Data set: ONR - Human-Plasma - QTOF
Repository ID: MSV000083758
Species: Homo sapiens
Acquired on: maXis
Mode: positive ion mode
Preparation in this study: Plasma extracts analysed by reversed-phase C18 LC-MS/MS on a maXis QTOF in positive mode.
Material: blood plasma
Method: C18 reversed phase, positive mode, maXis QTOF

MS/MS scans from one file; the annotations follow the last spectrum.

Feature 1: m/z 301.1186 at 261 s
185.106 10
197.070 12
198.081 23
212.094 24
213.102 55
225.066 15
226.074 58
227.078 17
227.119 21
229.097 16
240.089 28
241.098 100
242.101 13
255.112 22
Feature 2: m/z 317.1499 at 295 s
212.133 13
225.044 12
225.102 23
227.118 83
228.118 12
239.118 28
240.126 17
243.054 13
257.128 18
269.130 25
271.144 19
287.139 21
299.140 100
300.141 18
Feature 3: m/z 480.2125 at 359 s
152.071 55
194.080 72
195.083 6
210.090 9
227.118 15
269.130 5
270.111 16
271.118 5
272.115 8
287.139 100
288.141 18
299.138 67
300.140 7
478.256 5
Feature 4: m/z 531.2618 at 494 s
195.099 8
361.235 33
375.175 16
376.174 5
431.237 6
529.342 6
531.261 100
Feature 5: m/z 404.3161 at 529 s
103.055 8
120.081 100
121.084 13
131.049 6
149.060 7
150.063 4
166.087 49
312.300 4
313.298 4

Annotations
1 (301.1186): C16H17N2O4+; most likely C16H16N2O4 as [M+H]+. No structure assigned. Estimated probability 0.77.
Peak assignments: 212.094 C13H12N2O+•; 213.102 C13H13N2O+ loss of C3H4O3; 225.066 C13H9N2O2+ loss of C3H8O2; 226.074 C13H10N2O2+•; 227.119 C14H15N2O+ loss of C2H2O3; 229.097 C13H13N2O2+ loss of C3H4O2; 240.089 C14H12N2O2+•; 241.098 C14H13N2O2+ loss of C2H4O2; 255.112 C15H15N2O2+ loss of CH2O2
2 (317.1499): C17H21N2O4+; most likely C17H20N2O4 as [M+H]+. No structure assigned.
Peak assignments: 225.102 C14H13N2O+ loss of C3H8O3; 227.118 C14H15N2O+ loss of C3H6O3; 239.118 C15H15N2O+ loss of C2H6O3; 240.126 C15H16N2O+•; 243.054 C13H9NO4+•; 257.128 C15H17N2O2+ loss of C2H4O2; 271.144 C16H19N2O2+ loss of CH2O2; 287.139 C16H19N2O3+ loss of CH2O; 299.140 C17H19N2O3+ loss of H2O
3 (480.2125): C26H30N3O6+; most likely C26H29N3O6 as [M+H]+. No structure assigned.
Possible structures for C26H29N3O6 [M+H]+ (probability): C=CC1=C(C)C(=Cc2[nH]c(Cc3[nH]c(C=O)c(C)c3CCC(=O)O)c(CCC(=O)O)c2C)NC1=O: 0.22; C=CC1=C(C)C(=O)NC1=Cc1[nH]c(Cc2[nH]c(C=O)c(C)c2CCC(=O)O)c(CCC(=O)O)c1C: 0.18; none of these: 0.60
Peak assignments: 152.071 C8H10NO2+; 194.080 C10H12NO3+; 227.118 C14H15N2O+; 271.118 C13H19O6+; 287.139 C16H19N2O3+; 299.138 C17H19N2O3+
4 (531.2618): Level 4: C33H33F3N2O | [M+H]+.
Peak assignments: 375.175 C28H23O+; 376.174 C24H22F2N2+•; 431.237 C32H31O+; 531.261 precursor
5 (404.3161): [M+H]+ of Phe-C16:0 (C25H41NO3); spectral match. C(CCCCCC)CCCCCCCCC(=O)NC(Cc1ccccc1)C(=O)O Could also be FA 16:0 amide of phenylalanine.
Peak assignments: 103.055 C8H7+; 120.081 C8H10N+; 131.049 C9H7O+; 149.060 C9H9O2+; 166.087 C9H12NO2+
